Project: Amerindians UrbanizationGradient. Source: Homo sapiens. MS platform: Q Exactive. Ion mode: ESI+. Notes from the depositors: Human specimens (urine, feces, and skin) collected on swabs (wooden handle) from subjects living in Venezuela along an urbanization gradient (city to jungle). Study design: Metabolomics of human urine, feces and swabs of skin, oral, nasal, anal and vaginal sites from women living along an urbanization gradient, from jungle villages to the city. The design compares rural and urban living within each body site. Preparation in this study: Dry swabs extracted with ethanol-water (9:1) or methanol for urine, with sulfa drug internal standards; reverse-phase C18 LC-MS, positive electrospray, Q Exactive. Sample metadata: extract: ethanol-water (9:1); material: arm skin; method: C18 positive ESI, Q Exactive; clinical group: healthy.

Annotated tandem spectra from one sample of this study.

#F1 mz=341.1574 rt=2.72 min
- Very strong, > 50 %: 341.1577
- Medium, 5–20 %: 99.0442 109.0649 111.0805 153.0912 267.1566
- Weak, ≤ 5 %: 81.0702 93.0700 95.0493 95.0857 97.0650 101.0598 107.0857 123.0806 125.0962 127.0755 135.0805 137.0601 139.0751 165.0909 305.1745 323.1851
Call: Likely formula C15H26O7 ([M+Na]+, ion C15H26NaO7+). This ion alone may not settle the call.
Fragment ions: m/z 81.0702 C6H9+; m/z 93.0700 C7H9+; m/z 95.0493 C6H7O+; m/z 95.0857 C7H11+; m/z 97.0650 C6H9O+; m/z 99.0442 C5H7O2+; m/z 101.0598 C5H9O2+; m/z 107.0857 C8H11+; m/z 109.0649 C7H9O+; m/z 111.0805 C7H11O+; m/z 127.0755 C7H11O2+; m/z 135.0805 C9H11O+; m/z 137.0601 C8H9O2+; m/z 139.0751 C8H11O2+; m/z 153.0912 C9H13O2+ (C6H13NaO5 lost); m/z 165.0909 C10H13O2+ (C5H13NaO5 lost); m/z 267.1566 C13H24NaO4+ (C2H2O3 lost); m/z 341.1577 C15H26NaO7+ precursor

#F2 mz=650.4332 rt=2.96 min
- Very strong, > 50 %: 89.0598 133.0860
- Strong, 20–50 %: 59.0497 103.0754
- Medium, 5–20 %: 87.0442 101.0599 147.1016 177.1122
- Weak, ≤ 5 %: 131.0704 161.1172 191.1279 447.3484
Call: Likely formula C29H60O14 ([M+NH4]+, ion C29H64NO14+).
Fragment ions: m/z 59.0497 C3H7O+; m/z 87.0442 C4H7O2+; m/z 89.0598 C4H9O2+; m/z 101.0599 C5H9O2+; m/z 103.0754 C5H11O2+; m/z 133.0860 C6H13O3+; m/z 147.1016 C7H15O3+; m/z 177.1122 C8H17O4+

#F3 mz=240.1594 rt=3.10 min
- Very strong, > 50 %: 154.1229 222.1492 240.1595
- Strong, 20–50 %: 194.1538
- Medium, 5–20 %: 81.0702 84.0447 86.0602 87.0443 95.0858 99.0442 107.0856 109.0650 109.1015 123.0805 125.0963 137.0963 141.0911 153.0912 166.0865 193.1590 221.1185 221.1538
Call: The ion is C13H22NO3+.
Fragment ions: m/z 81.0702 C6H9+ (C7H13NO3 lost); m/z 84.0447 C4H6NO+ (C9H16O2 lost); m/z 86.0602 C4H8NO+ (C9H14O2 lost); m/z 87.0443 C4H7O2+ (C9H15NO lost); m/z 95.0858 C7H11+ (C6H11NO3 lost); m/z 99.0442 C5H7O2+ (C8H15NO lost); m/z 107.0856 C8H11+ (C5H11NO3 lost); m/z 109.0650 C7H9O+ (C6H13NO2 lost); m/z 109.1015 C8H13+ (C5H9NO3 lost); m/z 137.0963 C9H13O+ (C4H9NO2 lost); m/z 141.0911 C8H13O2+ (C5H9NO lost); m/z 153.0912 C9H13O2+ (C4H9NO lost); m/z 154.1229 C9H16NO+ (C4H6O2 lost); m/z 166.0865 C9H12NO2+ (C4H10O lost); m/z 194.1538 C12H20NO+ (CH2O2 lost); m/z 222.1492 C13H20NO2+ (H2O lost); m/z 240.1595 C13H22NO3+ precursor

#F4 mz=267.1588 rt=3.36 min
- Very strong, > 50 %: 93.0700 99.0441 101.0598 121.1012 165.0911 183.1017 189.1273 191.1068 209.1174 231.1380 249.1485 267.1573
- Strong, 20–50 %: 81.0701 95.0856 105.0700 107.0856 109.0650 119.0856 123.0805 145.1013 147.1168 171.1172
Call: No annotation.

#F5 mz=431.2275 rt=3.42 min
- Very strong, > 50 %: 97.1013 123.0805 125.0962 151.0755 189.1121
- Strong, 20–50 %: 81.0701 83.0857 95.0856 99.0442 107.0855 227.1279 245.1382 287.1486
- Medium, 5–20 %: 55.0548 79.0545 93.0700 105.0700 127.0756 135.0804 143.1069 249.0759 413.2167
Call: The ion is C21H35O9+.
Fragment ions: m/z 55.0548 C4H7+; m/z 79.0545 C6H7+; m/z 81.0701 C6H9+; m/z 83.0857 C6H11+; m/z 93.0700 C7H9+; m/z 95.0856 C7H11+; m/z 97.1013 C7H13+; m/z 99.0442 C5H7O2+; m/z 105.0700 C8H9+; m/z 107.0855 C8H11+; m/z 127.0756 C7H11O2+; m/z 135.0804 C9H11O+; m/z 143.1069 C8H15O2+; m/z 151.0755 C9H11O2+; m/z 189.1121 C9H17O4+; m/z 227.1279 C12H19O4+; m/z 245.1382 C12H21O5+ (C9H14O4 lost); m/z 287.1486 C14H23O6+ (C7H12O3 lost); m/z 413.2167 C21H33O8+ (H2O lost)

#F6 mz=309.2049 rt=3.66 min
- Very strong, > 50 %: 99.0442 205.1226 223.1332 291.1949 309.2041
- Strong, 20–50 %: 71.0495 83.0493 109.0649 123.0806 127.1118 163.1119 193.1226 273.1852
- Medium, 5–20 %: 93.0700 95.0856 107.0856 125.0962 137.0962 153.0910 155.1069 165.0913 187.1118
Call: Unknown.

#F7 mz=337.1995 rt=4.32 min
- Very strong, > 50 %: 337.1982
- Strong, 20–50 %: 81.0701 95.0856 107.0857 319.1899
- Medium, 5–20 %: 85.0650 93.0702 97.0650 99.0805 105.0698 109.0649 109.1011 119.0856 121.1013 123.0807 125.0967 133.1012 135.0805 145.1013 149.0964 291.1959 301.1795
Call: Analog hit: FA 18:2;O3 | [M+H-2H2O]+ | delta +43.9898 | +CO2. Ion formula C19H29O5+. The link is tentative.
Fragment ions: m/z 81.0701 C6H9+; m/z 93.0702 C7H9+; m/z 95.0856 C7H11+; m/z 97.0650 C6H9O+; m/z 105.0698 C8H9+; m/z 107.0857 C8H11+; m/z 109.0649 C7H9O+; m/z 109.1011 C8H13+; m/z 119.0856 C9H11+; m/z 133.1012 C10H13+; m/z 135.0805 C9H11O+; m/z 145.1013 C11H13+ (C8H16O5 lost); m/z 149.0964 C10H13O+ (C9H16O4 lost); m/z 291.1959 C18H27O3+ (CH2O2 lost); m/z 301.1795 C19H25O3+ (2 H2O lost); m/z 319.1899 C19H27O4+ (H2O lost); m/z 337.1982 C19H29O5+ precursor

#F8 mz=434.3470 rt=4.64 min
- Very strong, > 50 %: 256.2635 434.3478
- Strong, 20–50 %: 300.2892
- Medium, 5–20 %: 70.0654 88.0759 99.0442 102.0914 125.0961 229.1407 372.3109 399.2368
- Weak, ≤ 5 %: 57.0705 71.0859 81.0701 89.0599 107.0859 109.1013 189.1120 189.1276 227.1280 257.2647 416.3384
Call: Best formula C23H47NO6 as [M+H]+; not identified further.
Fragment ions: m/z 57.0705 C4H9+; m/z 70.0654 C4H8N+; m/z 71.0859 C5H11+; m/z 81.0701 C6H9+; m/z 88.0759 C4H10NO+; m/z 99.0442 C5H7O2+; m/z 102.0914 C5H12NO+; m/z 107.0859 C8H11+; m/z 109.1013 C8H13+; m/z 189.1120 C9H17O4+; m/z 189.1276 C13H17O+; m/z 227.1280 C12H19O4+; m/z 256.2635 C16H34NO+ (C7H14O5 lost); m/z 300.2892 C18H38NO2+ (C5H10O4 lost); m/z 372.3109 C21H42NO4+ (C2H6O2 lost); m/z 416.3384 C23H46NO5+ (H2O lost); m/z 434.3478 C23H48NO6+ precursor

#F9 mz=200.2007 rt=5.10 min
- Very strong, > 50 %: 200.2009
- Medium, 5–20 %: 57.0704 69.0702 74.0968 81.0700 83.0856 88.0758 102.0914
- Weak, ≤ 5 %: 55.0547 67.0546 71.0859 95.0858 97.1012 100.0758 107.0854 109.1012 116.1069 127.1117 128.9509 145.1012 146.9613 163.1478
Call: The ion is C12H26NO+.
Fragment ions: m/z 55.0547 C4H7+ (C8H19NO lost); m/z 57.0704 C4H9+ (C8H17NO lost); m/z 67.0546 C5H7+ (C7H19NO lost); m/z 69.0702 C5H9+ (C7H17NO lost); m/z 71.0859 C5H11+ (C7H15NO lost); m/z 81.0700 C6H9+ (C6H17NO lost); m/z 83.0856 C6H11+ (C6H15NO lost); m/z 95.0858 C7H11+ (C5H15NO lost); m/z 97.1012 C7H13+ (C5H13NO lost); m/z 107.0854 C8H11+ (C4H15NO lost); m/z 109.1012 C8H13+ (C4H13NO lost); m/z 127.1117 C8H15O+ (C4H11N lost); m/z 200.2009 C12H26NO+ precursor

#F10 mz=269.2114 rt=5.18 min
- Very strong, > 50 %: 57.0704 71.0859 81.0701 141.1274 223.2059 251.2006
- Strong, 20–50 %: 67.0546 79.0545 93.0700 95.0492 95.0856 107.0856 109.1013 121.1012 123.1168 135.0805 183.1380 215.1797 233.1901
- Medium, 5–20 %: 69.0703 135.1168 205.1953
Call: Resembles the [M+H-H2O]+ spectrum of 8-hydroxy-8-(3-octyloxiran-2-yl)octanoic acid (CCCCCCCCC1OC1C(O)CCCCCCC(=O)O, m/z 297.2424); the precursor differs by -C2H4. Ion formula C16H29O3+. The link is tentative.
Fragment ions: m/z 57.0704 C4H9+; m/z 67.0546 C5H7+; m/z 69.0703 C5H9+; m/z 71.0859 C5H11+ (C11H18O3 lost); m/z 79.0545 C6H7+ (C10H22O3 lost); m/z 81.0701 C6H9+ (C10H20O3 lost); m/z 93.0700 C7H9+ (C9H20O3 lost); m/z 95.0492 C6H7O+ (C10H22O2 lost); m/z 95.0856 C7H11+ (C9H18O3 lost); m/z 107.0856 C8H11+ (C8H18O3 lost); m/z 109.1013 C8H13+ (C8H16O3 lost); m/z 123.1168 C9H15+ (C7H14O3 lost); m/z 135.0805 C9H11O+ (C7H18O2 lost); m/z 135.1168 C10H15+ (C6H14O3 lost); m/z 141.1274 C9H17O+ (C7H12O2 lost); m/z 183.1380 C11H19O2+ (C5H10O lost); m/z 205.1953 C15H25+ (CH2O2 + H2O lost); m/z 215.1797 C16H23+ (3 H2O lost); m/z 223.2059 C15H27O+ (CH2O2 lost); m/z 233.1901 C16H25O+ (2 H2O lost); m/z 251.2006 C16H27O2+ (H2O lost)

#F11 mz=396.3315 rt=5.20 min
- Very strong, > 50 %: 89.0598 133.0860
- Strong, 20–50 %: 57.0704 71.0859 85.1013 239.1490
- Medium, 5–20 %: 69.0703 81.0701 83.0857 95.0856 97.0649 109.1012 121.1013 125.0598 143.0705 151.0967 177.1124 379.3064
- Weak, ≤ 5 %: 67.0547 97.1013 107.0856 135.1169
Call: Likely formula C20H42O6 ([M+NH4]+, ion C20H46NO6+). Likely class: Organooxygen compounds.
Candidates for C20H42O6 [M+NH4]+, with the chance of each: 2-[2-[2-[2-(2-decoxyethoxy)ethoxy]ethoxy]ethoxy]ethanol, CCCCCCCCCCOCCOCCOCCOCCOCCO (52%); CCCCC(C)CCCCOCCOCCOCCOCCOCCO (6%); CCCCCCC(C)CCOCCOCCOCCOCCOCCO (5%); CC(C)CCCCCCCOCCOCCOCCOCCOCCO (4%); CCCCCC(C)CCCOCCOCCOCCOCCOCCO (4%); not listed (29%)
Fragment ions: m/z 57.0704 C4H9+; m/z 67.0547 C5H7+; m/z 69.0703 C5H9+; m/z 71.0859 C5H11+; m/z 81.0701 C6H9+; m/z 83.0857 C6H11+; m/z 85.1013 C6H13+; m/z 89.0598 C4H9O2+; m/z 95.0856 C7H11+; m/z 97.0649 C6H9O+; m/z 97.1013 C7H13+; m/z 107.0856 C8H11+; m/z 109.1012 C8H13+; m/z 125.0598 C7H9O2+; m/z 133.0860 C6H13O3+; m/z 135.1169 C10H15+; m/z 143.0705 C7H11O3+; m/z 151.0967 C6H15O4+; m/z 177.1124 C8H17O4+; m/z 239.1490 C10H23O6+ (C10H23N lost); m/z 379.3064 C20H43O6+ (NH3 lost)

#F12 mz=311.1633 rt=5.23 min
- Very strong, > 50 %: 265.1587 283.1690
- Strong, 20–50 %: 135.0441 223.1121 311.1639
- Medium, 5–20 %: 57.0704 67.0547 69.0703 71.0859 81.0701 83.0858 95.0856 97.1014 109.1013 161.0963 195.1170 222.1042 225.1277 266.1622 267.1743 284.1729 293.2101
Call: The ion is C20H23O3+.
Fragment ions: m/z 57.0704 C4H9+; m/z 67.0547 C5H7+; m/z 69.0703 C5H9+; m/z 71.0859 C5H11+; m/z 81.0701 C6H9+; m/z 83.0858 C6H11+; m/z 95.0856 C7H11+; m/z 97.1014 C7H13+; m/z 109.1013 C8H13+; m/z 135.0441 C8H7O2+ (C12H16O lost); m/z 161.0963 C11H13O+ (C9H10O2 lost); m/z 195.1170 C15H15+ (C5H8O3 lost); m/z 222.1042 C16H14O+•; m/z 223.1121 C16H15O+ (C4H8O2 lost); m/z 225.1277 C16H17O+ (C4H6O2 lost); m/z 265.1587 C19H21O+ (CH2O2 lost); m/z 267.1743 C19H23O+ (CO2 lost); m/z 283.1690 C19H23O2+ (CO lost); m/z 311.1639 C20H23O3+ precursor

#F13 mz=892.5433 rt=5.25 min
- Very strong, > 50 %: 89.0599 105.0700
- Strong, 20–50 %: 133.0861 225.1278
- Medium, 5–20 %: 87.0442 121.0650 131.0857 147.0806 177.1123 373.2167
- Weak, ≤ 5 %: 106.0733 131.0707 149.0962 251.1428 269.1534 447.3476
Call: Likely formula C48H74O14 ([M+NH4]+, ion C48H78NO14+).
Candidates for C48H74O14 [M+NH4]+, with the chance of each: CC(c1ccccc1)c1ccc(OCCOCCOCCOCCOCCOCCOCCOCCOCCOCCOCCOCCOCCO)c(C(C)c2ccccc2)c1 (30%); not listed (70%)
Fragment ions: m/z 87.0442 C4H7O2+; m/z 105.0700 C8H9+; m/z 121.0650 C8H9O+; m/z 131.0857 C10H11+; m/z 147.0806 C10H11O+; m/z 225.1278 C16H17O+; m/z 373.2167 C26H29O2+; m/z 447.3476 C28H47O4+

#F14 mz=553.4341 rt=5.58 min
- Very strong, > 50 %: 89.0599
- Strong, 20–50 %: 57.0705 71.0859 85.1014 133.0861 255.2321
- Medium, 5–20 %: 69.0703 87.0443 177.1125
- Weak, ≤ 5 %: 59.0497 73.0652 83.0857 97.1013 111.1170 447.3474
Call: Likely formula C29H60O9 ([M+H]+, ion C29H61O9+).
Candidates for C29H60O9 [M+H]+, with the chance of each: CCCCCCCCCCCCCOCCOCCOCCOCCOCCOCCOCCOCCO (27%); CCCCCCC(C)CCCCCOCCOCCOCCOCCOCCOCCOCCOCCO (in silico) (3%); not listed (70%)
Fragment ions: m/z 57.0705 C4H9+; m/z 59.0497 C3H7O+; m/z 69.0703 C5H9+; m/z 71.0859 C5H11+; m/z 85.1014 C6H13+; m/z 87.0443 C4H7O2+; m/z 89.0599 C4H9O2+; m/z 97.1013 C7H13+; m/z 111.1170 C8H15+; m/z 133.0861 C6H13O3+; m/z 177.1125 C8H17O4+; m/z 255.2321 C16H31O2+

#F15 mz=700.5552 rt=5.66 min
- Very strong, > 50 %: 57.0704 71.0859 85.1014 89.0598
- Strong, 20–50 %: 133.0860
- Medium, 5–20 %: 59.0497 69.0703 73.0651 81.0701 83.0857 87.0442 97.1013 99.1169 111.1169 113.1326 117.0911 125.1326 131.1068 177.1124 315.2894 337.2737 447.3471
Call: Likely formula C36H74O11 ([M+NH4]+, ion C36H78NO11+). Likely class: Organooxygen compounds.
Candidates for C36H74O11 [M+NH4]+, with the chance of each: CCCCCCCCCCCCCOCCOCCOCCOCCOCCOCCOCCOCCOCCOCCOC(C)C (11%); CCCCCCCCCCCCCOCC(C)OCC(C)OCC(C)OCCOCCOCCOCCOCCOCCOCCO (8%); CCCCCCCCCCCCCCCCOCCOCCOCCOCCOCCOCCOCCOCCOCCOCCO (5%); not listed (76%)
Fragment ions: m/z 57.0704 C4H9+; m/z 59.0497 C3H7O+; m/z 69.0703 C5H9+; m/z 71.0859 C5H11+; m/z 73.0651 C4H9O+; m/z 81.0701 C6H9+; m/z 83.0857 C6H11+; m/z 85.1014 C6H13+; m/z 87.0442 C4H7O2+; m/z 89.0598 C4H9O2+; m/z 97.1013 C7H13+; m/z 99.1169 C7H15+; m/z 111.1169 C8H15+; m/z 113.1326 C8H17+; m/z 117.0911 C6H13O2+; m/z 125.1326 C9H17+; m/z 131.1068 C7H15O2+; m/z 133.0860 C6H13O3+; m/z 177.1124 C8H17O4+; m/z 315.2894 C19H39O3+; m/z 337.2737 C21H37O3+

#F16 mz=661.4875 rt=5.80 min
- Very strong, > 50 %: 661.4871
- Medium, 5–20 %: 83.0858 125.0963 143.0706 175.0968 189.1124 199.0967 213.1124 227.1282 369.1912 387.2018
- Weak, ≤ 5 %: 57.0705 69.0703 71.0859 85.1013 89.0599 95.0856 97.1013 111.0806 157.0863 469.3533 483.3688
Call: Likely formula C34H70O10 ([M+Na]+, ion C34H70NaO10+). This ion alone may not settle the call.
Fragment ions: m/z 57.0705 C4H9+; m/z 69.0703 C5H9+; m/z 71.0859 C5H11+; m/z 83.0858 C6H11+; m/z 85.1013 C6H13+; m/z 95.0856 C7H11+; m/z 97.1013 C7H13+; m/z 111.0806 C7H11O+; m/z 143.0706 C7H11O3+; m/z 157.0863 C8H13O3+; m/z 175.0968 C8H15O4+; m/z 189.1124 C9H17O4+; m/z 199.0967 C10H15O4+; m/z 213.1124 C11H17O4+; m/z 227.1282 C12H19O4+; m/z 661.4871 C34H70NaO10+ precursor

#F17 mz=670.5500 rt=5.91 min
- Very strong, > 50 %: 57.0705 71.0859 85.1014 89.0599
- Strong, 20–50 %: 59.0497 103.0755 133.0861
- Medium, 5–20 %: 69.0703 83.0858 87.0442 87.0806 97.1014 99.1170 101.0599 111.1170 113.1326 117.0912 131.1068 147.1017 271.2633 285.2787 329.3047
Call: Likely formula C35H72O10 ([M+NH4]+, ion C35H76NO10+).
Candidates for C35H72O10 [M+NH4]+, with the chance of each: CCCCCCCCCCCCOCC(C)OCC(C)OCC(C)OCC(C)OCC(C)OCCOCCOCCOCCO (49%); not listed (51%)
Fragment ions: m/z 57.0705 C4H9+; m/z 59.0497 C3H7O+; m/z 69.0703 C5H9+; m/z 71.0859 C5H11+; m/z 83.0858 C6H11+; m/z 85.1014 C6H13+; m/z 87.0442 C4H7O2+; m/z 87.0806 C5H11O+; m/z 97.1014 C7H13+; m/z 99.1170 C7H15+; m/z 101.0599 C5H9O2+; m/z 103.0755 C5H11O2+; m/z 111.1170 C8H15+; m/z 113.1326 C8H17+; m/z 117.0912 C6H13O2+; m/z 131.1068 C7H15O2+; m/z 147.1017 C7H15O3+; m/z 271.2633 C17H35O2+; m/z 285.2787 C18H37O2+; m/z 329.3047 C20H41O3+

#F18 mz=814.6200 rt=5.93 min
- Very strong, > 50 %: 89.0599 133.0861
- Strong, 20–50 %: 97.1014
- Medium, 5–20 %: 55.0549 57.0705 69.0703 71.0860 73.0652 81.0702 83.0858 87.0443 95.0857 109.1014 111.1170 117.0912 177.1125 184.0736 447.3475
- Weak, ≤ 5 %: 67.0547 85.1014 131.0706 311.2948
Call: Likely formula C42H84O13 ([M+NH4]+, ion C42H88NO13+).
Candidates for C42H84O13 [M+NH4]+, with the chance of each: CCCCCCCCC=CCCCCCCCCOCCOCCOCCOCCOCCOCCOCCOCCOCCOCCOCCOCCO (in silico) (14%); not listed (86%)
Fragment ions: m/z 55.0549 C4H7+; m/z 57.0705 C4H9+; m/z 67.0547 C5H7+; m/z 69.0703 C5H9+; m/z 71.0860 C5H11+; m/z 73.0652 C4H9O+; m/z 81.0702 C6H9+; m/z 83.0858 C6H11+; m/z 85.1014 C6H13+; m/z 87.0443 C4H7O2+; m/z 89.0599 C4H9O2+; m/z 95.0857 C7H11+; m/z 97.1014 C7H13+; m/z 109.1014 C8H13+; m/z 111.1170 C8H15+; m/z 117.0912 C6H13O2+; m/z 131.0706 C6H11O3+; m/z 133.0861 C6H13O3+; m/z 177.1125 C8H17O4+; m/z 184.0736 C9H12O4+•; m/z 311.2948 C20H39O2+; m/z 447.3475 C28H47O4+

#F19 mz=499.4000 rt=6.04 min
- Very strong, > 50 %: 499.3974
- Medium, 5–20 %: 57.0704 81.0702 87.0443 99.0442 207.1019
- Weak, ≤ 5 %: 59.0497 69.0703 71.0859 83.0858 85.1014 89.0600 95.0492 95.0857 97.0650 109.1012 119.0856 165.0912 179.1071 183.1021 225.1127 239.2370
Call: Best ion formula, uncertain: C29H55O6+. This ion alone may not settle the call.
Fragment ions: m/z 57.0704 C4H9+; m/z 59.0497 C3H7O+; m/z 69.0703 C5H9+; m/z 71.0859 C5H11+; m/z 81.0702 C6H9+; m/z 83.0858 C6H11+; m/z 85.1014 C6H13+; m/z 87.0443 C4H7O2+; m/z 95.0492 C6H7O+; m/z 95.0857 C7H11+; m/z 97.0650 C6H9O+; m/z 99.0442 C5H7O2+; m/z 109.1012 C8H13+; m/z 119.0856 C9H11+; m/z 165.0912 C10H13O2+; m/z 179.1071 C11H15O2+; m/z 183.1021 C10H15O3+; m/z 207.1019 C12H15O3+; m/z 225.1127 C12H17O4+; m/z 239.2370 C16H31O+; m/z 499.3974 C29H55O6+ precursor

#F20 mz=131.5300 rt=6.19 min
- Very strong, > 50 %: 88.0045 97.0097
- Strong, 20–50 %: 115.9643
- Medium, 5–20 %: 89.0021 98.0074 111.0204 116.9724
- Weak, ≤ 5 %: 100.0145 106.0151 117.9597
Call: No confident match or formula.

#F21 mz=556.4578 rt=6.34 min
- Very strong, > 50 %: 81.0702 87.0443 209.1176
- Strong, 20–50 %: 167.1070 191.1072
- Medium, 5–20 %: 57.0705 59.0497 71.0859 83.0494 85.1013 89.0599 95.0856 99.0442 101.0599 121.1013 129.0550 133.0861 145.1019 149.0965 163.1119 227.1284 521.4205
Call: Likely formula C32H58O6 ([M+NH4]+, ion C32H62NO6+).
Fragment ions: m/z 57.0705 C4H9+; m/z 59.0497 C3H7O+; m/z 71.0859 C5H11+; m/z 81.0702 C6H9+; m/z 83.0494 C5H7O+; m/z 85.1013 C6H13+; m/z 87.0443 C4H7O2+; m/z 95.0856 C7H11+; m/z 99.0442 C5H7O2+; m/z 101.0599 C5H9O2+; m/z 129.0550 C6H9O3+; m/z 145.1019 C11H13+; m/z 149.0965 C10H13O+; m/z 163.1119 C11H15O+; m/z 167.1070 C10H15O2+; m/z 191.1072 C12H15O2+; m/z 209.1176 C12H17O3+; m/z 227.1284 C12H19O4+; m/z 521.4205 C32H57O5+ (H2O + NH3 lost)

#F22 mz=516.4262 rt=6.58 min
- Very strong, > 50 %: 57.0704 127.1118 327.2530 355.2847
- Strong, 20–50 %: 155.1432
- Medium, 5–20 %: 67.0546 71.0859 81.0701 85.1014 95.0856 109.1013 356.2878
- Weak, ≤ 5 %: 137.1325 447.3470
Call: Likely formula C29H54O6 ([M+NH4]+, ion C29H58NO6+). Likely class: Glycerolipids.
Fragment ions: m/z 57.0704 C4H9+; m/z 67.0546 C5H7+; m/z 71.0859 C5H11+; m/z 81.0701 C6H9+; m/z 85.1014 C6H13+; m/z 95.0856 C7H11+; m/z 109.1013 C8H13+; m/z 127.1118 C8H15O+; m/z 155.1432 C10H19O+; m/z 327.2530 C19H35O4+ (C10H23NO2 lost); m/z 355.2847 C21H39O4+ (C8H19NO2 lost)

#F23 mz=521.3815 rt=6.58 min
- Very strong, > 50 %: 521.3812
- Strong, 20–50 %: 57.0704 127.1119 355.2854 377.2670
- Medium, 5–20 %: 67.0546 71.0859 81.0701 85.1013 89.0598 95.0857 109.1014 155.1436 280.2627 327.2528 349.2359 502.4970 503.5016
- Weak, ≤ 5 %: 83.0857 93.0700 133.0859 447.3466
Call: Likely formula C29H54O6 ([M+Na]+, ion C29H54NaO6+).
Fragment ions: m/z 57.0704 C4H9+; m/z 67.0546 C5H7+; m/z 71.0859 C5H11+; m/z 81.0701 C6H9+; m/z 83.0857 C6H11+; m/z 85.1013 C6H13+; m/z 93.0700 C7H9+; m/z 95.0857 C7H11+; m/z 109.1014 C8H13+; m/z 127.1119 C8H15O+; m/z 155.1436 C10H19O+; m/z 327.2528 C19H35O4+ (C10H19NaO2 lost); m/z 349.2359 C19H34NaO4+ (C10H20O2 lost); m/z 355.2854 C21H39O4+ (C8H15NaO2 lost); m/z 377.2670 C21H38NaO4+ (C8H16O2 lost); m/z 521.3812 C29H54NaO6+ precursor

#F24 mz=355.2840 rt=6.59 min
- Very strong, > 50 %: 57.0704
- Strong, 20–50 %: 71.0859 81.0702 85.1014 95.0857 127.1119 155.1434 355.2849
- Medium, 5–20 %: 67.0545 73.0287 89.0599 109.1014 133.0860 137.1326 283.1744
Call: The ion is C21H39O4+. Likely class: Glycerolipids. May be an in-source fragment.
Fragment ions: m/z 57.0704 C4H9+; m/z 67.0545 C5H7+; m/z 71.0859 C5H11+; m/z 73.0287 C3H5O2+; m/z 81.0702 C6H9+; m/z 85.1014 C6H13+; m/z 95.0857 C7H11+; m/z 109.1014 C8H13+; m/z 127.1119 C8H15O+; m/z 137.1326 C10H17+; m/z 155.1434 C10H19O+; m/z 355.2849 C21H39O4+ precursor

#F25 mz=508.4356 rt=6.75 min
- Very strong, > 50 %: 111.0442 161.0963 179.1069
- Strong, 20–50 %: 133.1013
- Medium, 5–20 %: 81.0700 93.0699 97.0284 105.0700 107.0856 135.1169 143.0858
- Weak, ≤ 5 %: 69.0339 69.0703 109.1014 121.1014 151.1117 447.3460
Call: Best ion formula, uncertain: C31H58NO4+.
Fragment ions: m/z 69.0339 C4H5O+; m/z 69.0703 C5H9+; m/z 81.0700 C6H9+; m/z 93.0699 C7H9+; m/z 97.0284 C5H5O2+; m/z 105.0700 C8H9+; m/z 107.0856 C8H11+; m/z 111.0442 C6H7O2+; m/z 133.1013 C10H13+; m/z 135.1169 C10H15+; m/z 143.0858 C11H11+; m/z 151.1117 C10H15O+; m/z 161.0963 C11H13O+; m/z 179.1069 C11H15O2+
